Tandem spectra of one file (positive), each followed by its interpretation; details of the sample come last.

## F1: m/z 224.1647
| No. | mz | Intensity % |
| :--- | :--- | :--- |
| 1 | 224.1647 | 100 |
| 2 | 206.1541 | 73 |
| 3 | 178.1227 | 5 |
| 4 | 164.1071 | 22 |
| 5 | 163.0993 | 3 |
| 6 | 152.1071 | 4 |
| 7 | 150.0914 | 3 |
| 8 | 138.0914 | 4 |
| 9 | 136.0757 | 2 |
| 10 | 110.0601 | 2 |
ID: Ion C13H22NO2+, likely [M+H]+ of C13H21NO2; structure open. Estimated probability 0.85. Eluted at 484 s.
Peaks: 138.0914: C8H12NO+ loss of C5H10O; 152.1071: C9H14NO+ loss of C4H8O; 164.1071: C10H14NO+ loss of C3H8O; 178.1227: C11H16NO+ loss of C2H6O; 206.1541: C13H20NO+ loss of H2O; 224.1647: precursor

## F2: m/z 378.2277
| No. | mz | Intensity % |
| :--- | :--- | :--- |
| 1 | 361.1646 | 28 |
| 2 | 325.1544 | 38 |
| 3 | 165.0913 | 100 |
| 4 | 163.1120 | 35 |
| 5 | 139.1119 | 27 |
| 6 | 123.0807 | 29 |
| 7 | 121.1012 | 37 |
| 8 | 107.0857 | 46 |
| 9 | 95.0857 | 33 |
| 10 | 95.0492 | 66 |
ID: The ion is C21H32NO5+. Estimated probability 0.99. Eluted at 485 s.
Peaks: 95.0492: C6H7O+; 95.0857: C7H11+; 107.0857: C8H11+; 123.0807: C8H11O+; 139.1119: C9H15O+; 163.1120: C11H15O+; 165.0913: C10H13O2+

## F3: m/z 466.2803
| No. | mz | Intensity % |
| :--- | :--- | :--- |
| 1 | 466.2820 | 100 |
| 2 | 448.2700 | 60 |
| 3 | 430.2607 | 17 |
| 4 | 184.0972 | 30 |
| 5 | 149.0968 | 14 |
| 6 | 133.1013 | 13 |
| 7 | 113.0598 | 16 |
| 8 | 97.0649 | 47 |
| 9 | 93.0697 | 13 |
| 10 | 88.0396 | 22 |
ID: The ion is C25H40NO7+. Estimated probability 0.99. Eluted at 487 s.
Peaks: 88.0396: C3H6NO2+; 93.0697: C7H9+; 97.0649: C6H9O+; 113.0598: C6H9O2+; 149.0968: C10H13O+; 184.0972: C9H14NO3+; 448.2700: C25H38NO6+ loss of H2O; 466.2820: precursor

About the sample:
Source given for the study: Ocean Environmental Samples
Acquired on: Q Exactive
Method: Q Exactive
Setting: ocean, CCE P2107 cruise
Study: 220420 CCEP2107JA EnvMetabOrbi
Keywords: Ocean
